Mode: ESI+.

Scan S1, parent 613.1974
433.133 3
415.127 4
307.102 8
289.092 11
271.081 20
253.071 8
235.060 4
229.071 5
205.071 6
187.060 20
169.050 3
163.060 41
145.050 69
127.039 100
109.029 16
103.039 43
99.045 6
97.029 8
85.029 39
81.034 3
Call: Likely formula C24H36O18 ([M+H]+, ion C24H37O18+). Observed at 5.8 min.
Fragment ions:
- 85.029 = C4H5O2+
- 97.029 = C5H5O2+
- 99.045 = C5H7O2+
- 103.039 = C4H7O3+
- 109.029 = C6H5O2+
- 127.039 = C6H7O3+
- 145.050 = C6H9O4+
- 163.060 = C6H11O5+
- 187.060 = C8H11O5+
- 205.071 = C8H13O6+
- 229.071 = C10H13O6+
- 235.060 = C12H11O5+
- 253.071 = C12H13O6+
- 271.081 = C12H15O7+
- 289.092 = C12H17O8+
- 307.102 = C12H19O9+

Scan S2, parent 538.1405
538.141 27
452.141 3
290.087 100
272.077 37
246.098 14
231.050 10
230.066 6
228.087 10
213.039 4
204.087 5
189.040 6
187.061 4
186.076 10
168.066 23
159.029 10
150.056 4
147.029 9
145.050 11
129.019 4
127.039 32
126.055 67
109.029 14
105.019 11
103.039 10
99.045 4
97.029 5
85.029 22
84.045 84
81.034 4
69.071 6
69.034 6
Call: Tentative composition C20H28NO16+. Observed at 5.9 min.
Fragment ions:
- 69.034 = C4H5O+
- 69.071 = C5H9+
- 81.034 = C5H5O+
- 84.045 = C4H6NO+
- 85.029 = C4H5O2+
- 97.029 = C5H5O2+
- 103.039 = C4H7O3+
- 105.019 = C3H5O4+
- 109.029 = C6H5O2+
- 126.055 = C6H8NO2+
- 127.039 = C6H7O3+
- 145.050 = C6H9O4+
- 147.029 = C5H7O5+
- 159.029 = C6H7O5+
- 168.066 = C8H10NO3+
- 186.076 = C8H12NO4+
- 189.040 = C7H9O6+
- 204.087 = C8H14NO5+
- 228.087 = C10H14NO5+
- 230.066 = C9H12NO6+
- 231.050 = C9H11O7+
- 246.098 = C10H16NO6+
- 272.077 = C11H14NO7+
- 290.087 = C11H16NO8+
- 538.141 = C20H28NO16+ (precursor)

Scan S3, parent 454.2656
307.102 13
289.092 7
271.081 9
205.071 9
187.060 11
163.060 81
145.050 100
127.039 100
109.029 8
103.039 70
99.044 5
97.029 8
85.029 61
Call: Likely formula C20H36O10 ([M+NH4]+, ion C20H40NO10+). Likely class: Saccharolipids. Observed at 6.0 min.
Candidates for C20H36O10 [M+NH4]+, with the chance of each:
- 16% CCCCCC(CC)OC1OC(COC(=O)CC(C)(O)CC(=O)O)C(O)C(O)C1O
- 3% CCCCCCCCOC1OC(COC(=O)CC(C)(O)CC(=O)O)C(O)C(O)C1O (in silico)
- 81% not listed
Fragment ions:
- 85.029 = C4H5O2+
- 97.029 = C5H5O2+
- 99.044 = C5H7O2+
- 103.039 = C4H7O3+
- 109.029 = C6H5O2+
- 127.039 = C6H7O3+
- 145.050 = C6H9O4+
- 163.060 = C6H11O5+
- 187.060 = C8H11O5+
- 205.071 = C8H13O6+

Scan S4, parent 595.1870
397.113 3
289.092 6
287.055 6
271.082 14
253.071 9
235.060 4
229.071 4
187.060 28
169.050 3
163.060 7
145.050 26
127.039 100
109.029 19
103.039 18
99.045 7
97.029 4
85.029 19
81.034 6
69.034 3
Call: The ion is C24H35O17+. Observed at 6.0 min.
Fragment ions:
- 81.034 = C5H5O+
- 85.029 = C4H5O2+
- 97.029 = C5H5O2+
- 99.045 = C5H7O2+
- 103.039 = C4H7O3+
- 109.029 = C6H5O2+
- 127.039 = C6H7O3+
- 145.050 = C6H9O4+
- 163.060 = C6H11O5+
- 187.060 = C8H11O5+
- 229.071 = C10H13O6+
- 253.071 = C12H13O6+
- 271.082 = C12H15O7+
- 287.055 = C15H11O6+
- 289.092 = C12H17O8+

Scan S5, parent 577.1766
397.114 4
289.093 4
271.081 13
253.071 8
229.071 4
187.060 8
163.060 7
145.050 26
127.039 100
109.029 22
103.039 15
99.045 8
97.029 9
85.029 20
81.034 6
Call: The ion is C24H33O16+. Observed at 6.0 min.
Fragment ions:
- 81.034 = C5H5O+
- 85.029 = C4H5O2+
- 97.029 = C5H5O2+
- 99.045 = C5H7O2+
- 103.039 = C4H7O3+
- 109.029 = C6H5O2+
- 127.039 = C6H7O3+
- 145.050 = C6H9O4+
- 163.060 = C6H11O5+
- 187.060 = C8H11O5+
- 253.071 = C12H13O6+
- 271.081 = C12H15O7+
- 289.093 = C12H17O8+

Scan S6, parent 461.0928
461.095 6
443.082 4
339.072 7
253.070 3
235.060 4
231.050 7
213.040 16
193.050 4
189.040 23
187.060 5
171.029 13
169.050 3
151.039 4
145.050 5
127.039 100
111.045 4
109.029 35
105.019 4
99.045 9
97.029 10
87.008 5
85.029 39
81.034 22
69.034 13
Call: Tentative composition C18H21O14+. Observed at 6.0 min.
Fragment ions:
- 69.034 = C4H5O+
- 81.034 = C5H5O+
- 85.029 = C4H5O2+
- 87.008 = C3H3O3+
- 97.029 = C5H5O2+
- 99.045 = C5H7O2+
- 105.019 = C3H5O4+
- 109.029 = C6H5O2+
- 127.039 = C6H7O3+
- 145.050 = C6H9O4+
- 171.029 = C7H7O5+
- 187.060 = C8H11O5+
- 189.040 = C7H9O6+
- 213.040 = C9H9O6+
- 231.050 = C9H11O7+
- 235.060 = C12H11O5+
- 339.072 = C15H15O9+
- 443.082 = C18H19O13+ (H2O lost)
- 461.095 = C18H21O14+ (precursor)

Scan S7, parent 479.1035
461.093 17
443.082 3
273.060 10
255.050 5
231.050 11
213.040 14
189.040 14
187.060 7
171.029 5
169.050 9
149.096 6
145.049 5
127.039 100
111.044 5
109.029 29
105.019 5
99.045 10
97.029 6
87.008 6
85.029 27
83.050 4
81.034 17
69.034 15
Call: Tentative composition C18H23O15+. Observed at 6.0 min.
Fragment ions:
- 69.034 = C4H5O+
- 81.034 = C5H5O+
- 85.029 = C4H5O2+
- 87.008 = C3H3O3+
- 97.029 = C5H5O2+
- 99.045 = C5H7O2+
- 105.019 = C3H5O4+
- 109.029 = C6H5O2+
- 111.044 = C6H7O2+
- 127.039 = C6H7O3+
- 145.049 = C6H9O4+
- 149.096 = C10H13O+
- 169.050 = C8H9O4+
- 171.029 = C7H7O5+
- 187.060 = C8H11O5+
- 189.040 = C7H9O6+
- 213.040 = C9H9O6+
- 231.050 = C9H11O7+
- 255.050 = C11H11O7+
- 273.060 = C11H13O8+
- 461.093 = C18H21O14+ (H2O lost)

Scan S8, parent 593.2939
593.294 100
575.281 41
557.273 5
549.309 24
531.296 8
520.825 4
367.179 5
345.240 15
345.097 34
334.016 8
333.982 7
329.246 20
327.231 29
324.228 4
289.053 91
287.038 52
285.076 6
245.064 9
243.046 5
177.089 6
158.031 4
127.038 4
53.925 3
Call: Likely formula C29H46O11 ([M+Na]+, ion C29H46NaO11+). Observed at 6.1 min.
Candidates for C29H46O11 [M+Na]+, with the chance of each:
- 48% C=C1C(OC2OC(COC(=O)CC(=O)O)C(O)C(O)C2O)CC2C(C)(C)C(O)CCC2(C)C1CCC(C)=CCO
- 52% not listed
Fragment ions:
- 177.089 = C9H14NaO2+
- 245.064 = C8H14NaO7+
- 285.076 = C16H13O5+
- 287.038 = C9H12NaO9+
- 289.053 = C9H14NaO9+
- 327.231 = C20H32NaO2+
- 329.246 = C20H34NaO2+
- 345.240 = C20H34NaO3+
- 531.296 = C28H44NaO8+ (CH2O3 lost)
- 575.281 = C29H44NaO10+ (H2O lost)
- 593.294 = C29H46NaO11+ (precursor)

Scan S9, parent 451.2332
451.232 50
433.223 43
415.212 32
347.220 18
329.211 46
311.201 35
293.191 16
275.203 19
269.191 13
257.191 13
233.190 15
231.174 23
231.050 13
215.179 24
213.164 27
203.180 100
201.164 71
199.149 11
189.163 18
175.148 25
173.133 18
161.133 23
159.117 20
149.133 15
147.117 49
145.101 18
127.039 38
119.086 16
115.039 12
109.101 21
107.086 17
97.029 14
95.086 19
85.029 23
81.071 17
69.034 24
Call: The ion is C24H35O8+. Likely class: Prenol lipids. Observed at 6.1 min.
Fragment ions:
- 69.034 = C4H5O+
- 81.071 = C6H9+
- 85.029 = C4H5O2+
- 95.086 = C7H11+
- 97.029 = C5H5O2+
- 107.086 = C8H11+
- 109.101 = C8H13+
- 115.039 = C5H7O3+
- 119.086 = C9H11+
- 127.039 = C6H7O3+
- 145.101 = C11H13+
- 147.117 = C11H15+
- 149.133 = C11H17+
- 159.117 = C12H15+
- 161.133 = C12H17+
- 173.133 = C13H17+
- 175.148 = C13H19+
- 189.163 = C14H21+
- 199.149 = C15H19+
- 201.164 = C15H21+
- 203.180 = C15H23+
- 213.164 = C16H21+
- 215.179 = C16H23+
- 231.050 = C9H11O7+
- 231.174 = C16H23O+
- 233.190 = C16H25O+
- 257.191 = C18H25O+
- 269.191 = C19H25O+
- 293.191 = C21H25O+
- 311.201 = C21H27O2+
- 329.211 = C21H29O3+
- 415.212 = C24H31O6+ (2 H2O lost)
- 433.223 = C24H33O7+ (H2O lost)
- 451.232 = C24H35O8+ (precursor)

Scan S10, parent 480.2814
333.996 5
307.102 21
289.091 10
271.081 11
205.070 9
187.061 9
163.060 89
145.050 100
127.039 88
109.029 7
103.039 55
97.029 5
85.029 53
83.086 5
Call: Likely formula C22H38O10 ([M+NH4]+, ion C22H42NO10+). Observed at 6.3 min.
Fragment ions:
- 83.086 = C6H11+
- 85.029 = C4H5O2+
- 97.029 = C5H5O2+
- 103.039 = C4H7O3+
- 109.029 = C6H5O2+
- 127.039 = C6H7O3+
- 145.050 = C6H9O4+
- 163.060 = C6H11O5+
- 187.061 = C8H11O5+
- 205.070 = C8H13O6+
- 307.102 = C12H19O9+

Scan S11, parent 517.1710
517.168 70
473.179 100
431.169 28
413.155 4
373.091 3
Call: Likely formula C24H30O11 ([M+Na]+, ion C24H30NaO11+). Observed at 6.3 min.
Fragment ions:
- 431.169 = C21H28NaO8+ (C3H2O3 lost)
- 473.179 = C23H30NaO9+ (CO2 lost)
- 517.168 = C24H30NaO11+ (precursor)

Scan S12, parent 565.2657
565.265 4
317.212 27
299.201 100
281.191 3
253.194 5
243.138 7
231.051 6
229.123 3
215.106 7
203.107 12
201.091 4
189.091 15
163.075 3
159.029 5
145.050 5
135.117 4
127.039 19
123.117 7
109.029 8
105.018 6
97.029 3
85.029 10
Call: Likely formula C29H40O11 ([M+H]+, ion C29H41O11+). Observed at 6.3 min.
Fragment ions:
- 85.029 = C4H5O2+
- 105.018 = C3H5O4+
- 109.029 = C6H5O2+
- 123.117 = C9H15+
- 127.039 = C6H7O3+
- 145.050 = C6H9O4+
- 159.029 = C6H7O5+
- 189.091 = C12H13O2+
- 201.091 = C13H13O2+
- 203.107 = C13H15O2+
- 215.106 = C14H15O2+
- 231.051 = C9H11O7+
- 243.138 = C16H19O2+
- 253.194 = C19H25+
- 299.201 = C20H27O2+
- 317.212 = C20H29O3+
- 565.265 = C29H41O11+ (precursor)

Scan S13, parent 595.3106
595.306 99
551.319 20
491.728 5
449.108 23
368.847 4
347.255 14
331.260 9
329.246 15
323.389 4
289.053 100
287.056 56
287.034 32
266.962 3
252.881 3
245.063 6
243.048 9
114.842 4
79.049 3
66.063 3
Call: Likely formula C29H48O11 ([M+Na]+, ion C29H48NaO11+). Observed at 6.5 min.
Fragment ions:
- 243.048 = C8H12NaO7+
- 245.063 = C8H14NaO7+
- 287.056 = C15H11O6+
- 289.053 = C9H14NaO9+
- 329.246 = C20H34NaO2+
- 331.260 = C20H36NaO2+
- 347.255 = C20H36NaO3+
- 551.319 = C28H48NaO9+ (CO2 lost)
- 595.306 = C29H48NaO11+ (precursor)

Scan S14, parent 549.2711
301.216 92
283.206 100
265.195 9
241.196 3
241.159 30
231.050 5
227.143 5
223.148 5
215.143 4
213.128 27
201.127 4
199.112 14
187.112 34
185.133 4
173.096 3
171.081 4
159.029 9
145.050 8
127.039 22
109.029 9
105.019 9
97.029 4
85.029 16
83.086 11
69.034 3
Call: Likely formula C29H40O10 ([M+H]+, ion C29H41O10+). Observed at 6.9 min.
Fragment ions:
- 83.086 = C6H11+
- 85.029 = C4H5O2+
- 97.029 = C5H5O2+
- 105.019 = C3H5O4+
- 109.029 = C6H5O2+
- 127.039 = C6H7O3+
- 145.050 = C6H9O4+
- 159.029 = C6H7O5+
- 187.112 = C13H15O+
- 199.112 = C14H15O+
- 213.128 = C15H17O+
- 223.148 = C17H19+
- 227.143 = C16H19O+
- 231.050 = C9H11O7+
- 241.159 = C17H21O+
- 265.195 = C20H25+
- 283.206 = C20H27O+
- 301.216 = C20H29O2+

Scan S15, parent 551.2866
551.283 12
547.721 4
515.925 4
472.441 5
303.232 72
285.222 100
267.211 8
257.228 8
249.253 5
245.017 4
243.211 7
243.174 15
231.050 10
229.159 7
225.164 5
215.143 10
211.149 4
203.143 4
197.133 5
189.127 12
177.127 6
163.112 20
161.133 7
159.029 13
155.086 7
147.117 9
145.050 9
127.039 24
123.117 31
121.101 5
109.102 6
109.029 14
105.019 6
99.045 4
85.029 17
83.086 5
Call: Likely formula C29H42O10 ([M+H]+, ion C29H43O10+). Observed at 6.9 min.
Fragment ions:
- 83.086 = C6H11+
- 85.029 = C4H5O2+
- 99.045 = C5H7O2+
- 105.019 = C3H5O4+
- 109.029 = C6H5O2+
- 109.102 = C8H13+
- 121.101 = C9H13+
- 123.117 = C9H15+
- 127.039 = C6H7O3+
- 145.050 = C6H9O4+
- 147.117 = C11H15+
- 155.086 = C12H11+
- 159.029 = C6H7O5+
- 161.133 = C12H17+
- 163.112 = C11H15O+
- 177.127 = C12H17O+
- 189.127 = C13H17O+
- 197.133 = C15H17+
- 203.143 = C14H19O+
- 211.149 = C16H19+
- 215.143 = C15H19O+
- 225.164 = C17H21+
- 229.159 = C16H21O+
- 231.050 = C9H11O7+
- 243.174 = C17H23O+
- 243.211 = C18H27+
- 257.228 = C19H29+
- 267.211 = C20H27+
- 285.222 = C20H29O+
- 303.232 = C20H31O2+
- 551.283 = C29H43O10+ (precursor)

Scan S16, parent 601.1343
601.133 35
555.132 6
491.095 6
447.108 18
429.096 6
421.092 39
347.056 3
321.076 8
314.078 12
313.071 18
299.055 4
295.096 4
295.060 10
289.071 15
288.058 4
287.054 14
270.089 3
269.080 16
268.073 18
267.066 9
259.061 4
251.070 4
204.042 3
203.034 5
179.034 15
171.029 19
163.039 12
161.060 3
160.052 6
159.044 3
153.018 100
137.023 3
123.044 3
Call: Likely formula C32H24O12 ([M+H]+, ion C32H25O12+). Observed at 7.0 min.
Fragment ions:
- 153.018 = C7H5O4+
- 163.039 = C9H7O3+
- 171.029 = C7H7O5+
- 179.034 = C9H7O4+
- 203.034 = C11H7O4+
- 267.066 = C16H11O4+
- 268.073 = C16H12O4+•
- 269.080 = C16H13O4+
- 287.054 = C15H11O6+
- 289.071 = C15H13O6+
- 295.060 = C17H11O5+
- 313.071 = C17H13O6+
- 314.078 = C17H14O6+•
- 321.076 = C19H13O5+
- 421.092 = C23H17O8+
- 429.096 = C25H17O7+
- 447.108 = C25H19O8+
- 555.132 = C31H23O10+ (CH2O2 lost)
- 601.133 = C32H25O12+ (precursor)

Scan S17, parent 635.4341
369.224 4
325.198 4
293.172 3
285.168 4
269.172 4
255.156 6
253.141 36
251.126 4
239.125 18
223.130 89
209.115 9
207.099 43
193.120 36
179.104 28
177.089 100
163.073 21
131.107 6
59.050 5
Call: No annotation. Observed at 7.5 min.

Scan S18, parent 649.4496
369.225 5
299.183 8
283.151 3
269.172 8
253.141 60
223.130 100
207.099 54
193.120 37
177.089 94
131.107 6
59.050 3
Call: Unassigned. Observed at 7.5 min.

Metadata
Organism or sample type: Mentha x piperita
Instrument: Orbitrap Fusion
Sample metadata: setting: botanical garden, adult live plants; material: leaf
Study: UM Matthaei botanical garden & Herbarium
